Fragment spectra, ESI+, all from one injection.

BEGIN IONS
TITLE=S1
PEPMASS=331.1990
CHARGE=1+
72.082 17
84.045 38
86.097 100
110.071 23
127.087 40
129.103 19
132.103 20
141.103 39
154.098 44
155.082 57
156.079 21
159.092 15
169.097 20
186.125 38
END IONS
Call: Likely formula C14H26N4O5 ([M+H]+, ion C14H27N4O5+). Eluted at 0.8 min.
Fragment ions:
- 186.125 C8H16N3O2+
- 169.097 C8H13N2O2+
- 159.092 C10H11N2+
- 155.082 C7H11N2O2+
- 154.098 C7H12N3O+
- 141.103 C7H13N2O+
- 132.103 C6H14NO2+
- 127.087 C6H11N2O+
- 110.071 C5H8N3+
- 86.097 C5H12N+
- 84.045 C4H6NO+
- 72.082 C4H10N+

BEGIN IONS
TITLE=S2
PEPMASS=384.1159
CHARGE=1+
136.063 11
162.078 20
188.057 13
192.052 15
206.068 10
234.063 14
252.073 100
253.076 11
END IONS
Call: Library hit: S-N6-succinyladenosine; C14H17N5O8; [M+H]+; O=C(O)CC(Nc1ncnc2c1ncn2C1OC(CO)C(O)C1O)C(=O)O. Eluted at 0.6 min.
Fragment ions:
- 252.073 C9H10N5O4+ from *n1cnc2c(NC(CC(=O)O)C(=O)O)ncnc21
- 136.063 C5H6N5+ protonated adenine

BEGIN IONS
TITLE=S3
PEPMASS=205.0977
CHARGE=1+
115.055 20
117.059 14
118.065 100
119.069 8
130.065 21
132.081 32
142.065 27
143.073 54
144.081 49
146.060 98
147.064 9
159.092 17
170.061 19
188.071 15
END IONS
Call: Putatively Tryptophan (C11H12N2O2, [M+H]+): NC(Cc1c[nH]c2ccccc12)C(=O)O. Eluted at 0.9 min.
Fragment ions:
- 188.071 C11H10NO2+ (loss of NH3)
- 170.061 C11H8NO+ (loss of H2O + NH3)
- 159.092 C10H11N2+ tryptophan immonium
- 146.060 C9H8NO+ (loss of C2H5NO)
- 144.081 C10H10N+ (loss of CH3NO2)
- 142.065 C10H8N+ (loss of CH5NO2)
- 132.081 C9H10N+ from *Cc1c[nH]c2ccccc12
- 130.065 C9H8N+ indolylmethyl (quinolinium)
- 118.065 C8H8N+ from *c1c[nH]c2ccccc12
- 115.055 C9H7+ (loss of C2H6N2O2)

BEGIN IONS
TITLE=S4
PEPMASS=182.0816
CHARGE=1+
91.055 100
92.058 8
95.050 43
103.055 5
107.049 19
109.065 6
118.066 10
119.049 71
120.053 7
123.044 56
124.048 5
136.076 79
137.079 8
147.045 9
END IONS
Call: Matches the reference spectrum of Tyrosine. Formula C9H11NO3, ion [M+H]+, structure NC(Cc1ccc(O)cc1)C(=O)O. Eluted at 0.3 min.
Fragment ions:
- 147.045 C9H7O2+ (loss of H2O + NH3)
- 123.044 C7H7O2+ (loss of C2H5NO)
- 119.049 C8H7O+ (loss of CH5NO2)
- 118.066 C8H8N+ (loss of CH2O2 + H2O)
- 109.065 C7H9O+ from *Cc1ccc(O)cc1
- 107.049 C7H7O+ hydroxybenzyl
- 103.055 C8H7+ (loss of CH5NO3)
- 95.050 C6H7O+ from *c1ccc(O)cc1
- 91.055 C7H7+ benzyl/tropylium

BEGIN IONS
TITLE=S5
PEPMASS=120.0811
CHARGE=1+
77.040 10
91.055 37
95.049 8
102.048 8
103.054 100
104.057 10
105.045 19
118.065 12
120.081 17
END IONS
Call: The ion is C8H10N+. Eluted at 0.5 min.
Fragment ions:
- 103.054 C8H7+ (loss of NH3)
- 91.055 C7H7+ (loss of CH3N)
- 77.040 C6H5+ (loss of C2H5N)

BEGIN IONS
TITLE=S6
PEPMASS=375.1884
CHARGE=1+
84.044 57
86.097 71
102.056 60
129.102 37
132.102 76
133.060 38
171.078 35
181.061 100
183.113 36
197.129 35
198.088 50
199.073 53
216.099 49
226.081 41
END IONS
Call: Likely formula C15H26N4O7 ([M+H]+, ion C15H27N4O7+). Eluted at 0.8 min.
Ranked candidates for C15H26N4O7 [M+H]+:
- 7% Glu-Asn-Leu, CC(C)CC(NC(=O)C(CC(N)=O)NC(=O)C(N)CCC(=O)O)C(=O)O
- 7% Asn-Glu-Ile, CCC(C)C(NC(=O)C(CCC(=O)O)NC(=O)C(N)CC(N)=O)C(=O)O
- 86% something else
Fragment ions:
- 226.081 C9H12N3O4+
- 216.099 C8H14N3O4+
- 198.088 C8H12N3O3+
- 197.129 C10H17N2O2+
- 183.113 C9H15N2O2+
- 181.061 C8H9N2O3+
- 171.078 C7H11N2O3+
- 133.060 C4H9N2O3+
- 132.102 C6H14NO2+
- 102.056 C4H8NO2+
- 86.097 C5H12N+
- 84.044 C4H6NO+

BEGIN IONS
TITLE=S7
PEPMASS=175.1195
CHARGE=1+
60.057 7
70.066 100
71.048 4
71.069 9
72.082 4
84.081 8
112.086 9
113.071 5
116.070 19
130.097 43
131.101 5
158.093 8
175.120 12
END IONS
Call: [M+H]+ of Arginine (C6H14N4O2); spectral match. N(CCCC(N)C(=O)O)C(=N)N. Eluted at 0.3 min.
Fragment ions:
- 175.120 C6H15N4O2+ precursor
- 158.093 C6H12N3O2+ (loss of NH3)
- 130.097 C5H12N3O+ (loss of CH3NO)
- 116.070 C5H10NO2+ from *CCCC(N)C(=O)O
- 112.086 C5H10N3+ (loss of CH5NO2)
- 72.082 C4H10N+
- 71.048 C4H7O+
- 70.066 C4H8N+

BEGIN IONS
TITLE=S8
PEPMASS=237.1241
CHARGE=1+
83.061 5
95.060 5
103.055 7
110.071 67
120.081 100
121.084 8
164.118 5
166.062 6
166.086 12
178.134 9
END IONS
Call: Likely formula C12H16N2O3 ([M+H]+, ion C12H17N2O3+). Eluted at 0.9 min.
Fragment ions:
- 166.086 C9H12NO2+ (loss of C3H5NO)
- 103.055 C8H7+
- 95.060 C5H7N2+
- 83.061 C4H7N2+

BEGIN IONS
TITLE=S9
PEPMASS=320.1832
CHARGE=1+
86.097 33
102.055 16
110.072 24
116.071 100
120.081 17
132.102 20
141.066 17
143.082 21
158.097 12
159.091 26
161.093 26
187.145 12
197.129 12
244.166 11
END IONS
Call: Likely formula C13H25N3O6 ([M+H]+, ion C13H26N3O6+). Eluted at 0.7 min.
Ranked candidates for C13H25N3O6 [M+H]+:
- 14% Ser-Thr-Ile, CCC(C)C(NC(=O)C(NC(=O)C(N)CO)C(C)O)C(=O)O
- 10% Ser-Thr-Leu, CC(C)CC(NC(=O)C(NC(=O)C(N)CO)C(C)O)C(=O)O
- 76% something else
Fragment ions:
- 244.166 C11H22N3O3+ (loss of C2H4O3)
- 197.129 C10H17N2O2+
- 187.145 C9H19N2O2+
- 161.093 C6H13N2O3+
- 159.091 C10H11N2+
- 158.097 C11H12N+
- 143.082 C6H11N2O2+
- 141.066 C6H9N2O2+
- 132.102 C6H14NO2+
- 116.071 C5H10NO2+
- 110.072 C5H8N3+
- 102.055 C4H8NO2+
- 86.097 C5H12N+

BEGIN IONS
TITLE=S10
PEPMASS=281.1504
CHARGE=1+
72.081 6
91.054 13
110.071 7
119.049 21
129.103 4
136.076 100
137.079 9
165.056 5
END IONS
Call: Likely formula C14H20N2O4 ([M+H]+, ion C14H21N2O4+). Class: Carboxylic acids and derivatives. Eluted at 0.6 min.
Ranked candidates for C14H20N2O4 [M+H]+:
- 11% CCCC(N)C(=O)NC(Cc1ccc(O)cc1)C(=O)O
- 5% Tyrosyl-Valine, CC(C)C(NC(=O)C(N)Cc1ccc(O)cc1)C(=O)O
- 3% CCC(CN)C(=O)NC(Cc1ccc(O)cc1)C(=O)O
- 81% something else
Fragment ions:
- 165.056 C9H9O3+
- 119.049 C8H7O+
- 91.054 C7H7+
- 72.081 C4H10N+

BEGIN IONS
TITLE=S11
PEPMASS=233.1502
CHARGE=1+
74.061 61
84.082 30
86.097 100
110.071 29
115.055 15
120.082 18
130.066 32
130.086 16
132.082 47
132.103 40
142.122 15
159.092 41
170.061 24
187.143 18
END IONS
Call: Likely formula C10H20N2O4 ([M+H]+, ion C10H21N2O4+). Eluted at 0.5 min.
Fragment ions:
- 187.143 C9H19N2O2+ (loss of CH2O2)
- 142.122 C8H16NO+ (loss of C2H5NO3)
- 132.103 C6H14NO2+
- 132.082 C9H10N+
- 130.086 C6H12NO2+
- 130.066 C9H8N+
- 115.055 C9H7+
- 86.097 C5H12N+
- 84.082 C5H10N+
- 74.061 C3H8NO+

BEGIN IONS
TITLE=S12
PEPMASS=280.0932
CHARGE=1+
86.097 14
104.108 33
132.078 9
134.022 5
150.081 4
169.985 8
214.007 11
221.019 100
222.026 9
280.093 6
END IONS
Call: Glycero-3-phosphocholine, C[N+](C)(C)CCOP(=O)([O-])OCC(O)CO; C8H20NO6P, [M+Na]+. No standard was run. Class: Glycerophospholipids. Eluted at 0.2 min.
Ranked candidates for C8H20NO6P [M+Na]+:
- 95% Glycero-3-phosphocholine, C[N+](C)(C)CCOP(=O)([O-])OCC(O)CO
- 5% something else
Fragment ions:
- 280.093 C8H20NNaO6P+ precursor
- 221.019 C5H11NaO6P+ from *CCOP(=O)([O-])OCC(O)CO
- 104.108 C5H14NO+ choline
- 86.097 C5H12N+

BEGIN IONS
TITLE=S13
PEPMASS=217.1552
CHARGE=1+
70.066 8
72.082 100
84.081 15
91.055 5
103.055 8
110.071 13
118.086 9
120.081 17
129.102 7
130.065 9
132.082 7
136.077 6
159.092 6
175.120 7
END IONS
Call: Likely formula C10H20N2O3 ([M+H]+, ion C10H21N2O3+). Eluted at 0.4 min.
Fragment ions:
- 132.082 C9H10N+ (loss of CH11NO3)
- 118.086 C5H12NO2+ (loss of C5H9NO)
- 103.055 C8H7+
- 91.055 C7H7+
- 84.081 C5H10N+
- 72.082 C4H10N+
- 70.066 C4H8N+

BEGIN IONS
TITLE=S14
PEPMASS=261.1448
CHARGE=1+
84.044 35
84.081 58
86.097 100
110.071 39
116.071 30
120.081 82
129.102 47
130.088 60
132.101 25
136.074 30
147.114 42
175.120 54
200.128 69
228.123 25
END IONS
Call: Likely formula C11H20N2O5 ([M+H]+, ion C11H21N2O5+). Class: Carboxylic acids and derivatives. Eluted at 0.4 min.
Fragment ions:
- 200.128 C10H18NO3+ (loss of CH3NO2)
- 147.114 C6H15N2O2+
- 132.101 C6H14NO2+
- 130.088 C6H12NO2+
- 116.071 C5H10NO2+
- 86.097 C5H12N+
- 84.081 C5H10N+
- 84.044 C4H6NO+

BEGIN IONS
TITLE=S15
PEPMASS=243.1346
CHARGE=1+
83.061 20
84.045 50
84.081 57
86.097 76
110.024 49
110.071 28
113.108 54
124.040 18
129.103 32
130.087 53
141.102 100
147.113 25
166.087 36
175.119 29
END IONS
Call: The ion is C11H19N2O4+. Eluted at 0.6 min.
Fragment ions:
- 166.087 C9H12NO2+ (loss of C2H7NO2)
- 147.113 C6H15N2O2+ (loss of C5H4O2)
- 141.102 C7H13N2O+
- 130.087 C6H12NO2+
- 124.040 C6H6NO2+
- 113.108 C6H13N2+
- 110.024 C5H4NO2+
- 86.097 C5H12N+
- 84.081 C5H10N+
- 84.045 C4H6NO+
- 83.061 C4H7N2+

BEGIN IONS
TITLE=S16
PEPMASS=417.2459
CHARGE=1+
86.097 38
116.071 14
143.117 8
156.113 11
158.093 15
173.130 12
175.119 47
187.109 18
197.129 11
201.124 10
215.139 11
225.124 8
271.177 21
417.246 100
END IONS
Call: Likely formula C17H32N6O6 ([M+H]+, ion C17H33N6O6+). Eluted at 0.8 min.
Fragment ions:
- 417.246 C17H33N6O6+ precursor
- 271.177 C12H23N4O3+
- 225.124 C11H17N2O3+
- 215.139 C10H19N2O3+
- 201.124 C9H17N2O3+
- 197.129 C10H17N2O2+
- 187.109 C8H15N2O3+
- 175.119 C6H15N4O2+
- 173.130 C8H17N2O2+
- 158.093 C6H12N3O2+
- 156.113 C7H14N3O+
- 143.117 C7H15N2O+
- 116.071 C5H10NO2+
- 86.097 C5H12N+

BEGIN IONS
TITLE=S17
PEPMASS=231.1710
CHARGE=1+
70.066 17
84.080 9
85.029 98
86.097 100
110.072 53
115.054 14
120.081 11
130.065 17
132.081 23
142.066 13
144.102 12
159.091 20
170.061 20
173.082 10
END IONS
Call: Likely formula C11H22N2O3 ([M+H]+, ion C11H23N2O3+). Eluted at 0.7 min.
Fragment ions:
- 144.102 C7H14NO2+ (loss of C4H9NO)
- 132.081 C9H10N+ (loss of C2H13NO3)
- 115.054 C9H7+
- 86.097 C5H12N+
- 85.029 C4H5O2+
- 84.080 C5H10N+
- 70.066 C4H8N+

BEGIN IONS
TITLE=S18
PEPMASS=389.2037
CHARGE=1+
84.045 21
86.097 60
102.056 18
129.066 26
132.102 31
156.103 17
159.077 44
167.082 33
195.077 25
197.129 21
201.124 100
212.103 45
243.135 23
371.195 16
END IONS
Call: Likely formula C16H28N4O7 ([M+H]+, ion C16H29N4O7+). Eluted at 0.9 min.
Ranked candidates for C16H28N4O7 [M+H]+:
- 8% Glu-Gln-Leu, CC(C)CC(NC(=O)C(CCC(N)=O)NC(=O)C(N)CCC(=O)O)C(=O)O
- 3% Glu-Gln-Ile, CCC(C)C(NC(=O)C(CCC(N)=O)NC(=O)C(N)CCC(=O)O)C(=O)O
- 3% Gln-Glu-Ile, CCC(C)C(NC(=O)C(CCC(=O)O)NC(=O)C(N)CCC(N)=O)C(=O)O
- 86% something else
Fragment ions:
- 371.195 C16H27N4O6+ (loss of H2O)
- 243.135 C11H19N2O4+
- 212.103 C9H14N3O3+
- 201.124 C9H17N2O3+
- 197.129 C10H17N2O2+
- 195.077 C9H11N2O3+
- 167.082 C8H11N2O2+
- 159.077 C6H11N2O3+
- 156.103 C8H14NO2+
- 132.102 C6H14NO2+
- 129.066 C5H9N2O2+
- 102.056 C4H8NO2+
- 86.097 C5H12N+
- 84.045 C4H6NO+

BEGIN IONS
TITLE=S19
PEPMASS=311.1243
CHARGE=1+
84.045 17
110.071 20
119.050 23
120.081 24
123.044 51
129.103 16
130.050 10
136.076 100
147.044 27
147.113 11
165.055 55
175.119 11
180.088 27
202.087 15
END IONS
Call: Formula C14H18N2O6, ion [M+H]+. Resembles Glutamyltyrosine (NC(CCC(=O)NC(Cc1ccc(O)cc1)C(=O)O)C(=O)O) but not peak for peak; possibly an isomer. Alternative with the same formula: alpha-Glutamyl-Tyrosine (NC(CCC(=O)O)C(=O)NC(Cc1ccc(O)cc1)C(=O)O). Eluted at 0.6 min.
Fragment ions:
- 202.087 C12H12NO2+
- 165.055 C9H9O3+
- 147.044 C9H7O2+
- 130.050 C5H8NO3+
- 123.044 C7H7O2+
- 119.050 C8H7O+
- 84.045 C4H6NO+

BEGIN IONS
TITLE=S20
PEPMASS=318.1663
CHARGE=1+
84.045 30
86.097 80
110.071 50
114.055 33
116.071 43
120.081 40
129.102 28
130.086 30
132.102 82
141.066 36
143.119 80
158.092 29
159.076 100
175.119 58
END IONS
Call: Likely formula C13H23N3O6 ([M+H]+, ion C13H24N3O6+). Eluted at 1.0 min.
Fragment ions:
- 159.076 C6H11N2O3+
- 158.092 C6H12N3O2+
- 143.119 C7H15N2O+
- 141.066 C6H9N2O2+
- 132.102 C6H14NO2+
- 130.086 C6H12NO2+
- 116.071 C5H10NO2+
- 114.055 C5H8NO2+
- 110.071 C5H8N3+
- 86.097 C5H12N+
- 84.045 C4H6NO+

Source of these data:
Organism: Mus musculus
Instrument: impact
Preparation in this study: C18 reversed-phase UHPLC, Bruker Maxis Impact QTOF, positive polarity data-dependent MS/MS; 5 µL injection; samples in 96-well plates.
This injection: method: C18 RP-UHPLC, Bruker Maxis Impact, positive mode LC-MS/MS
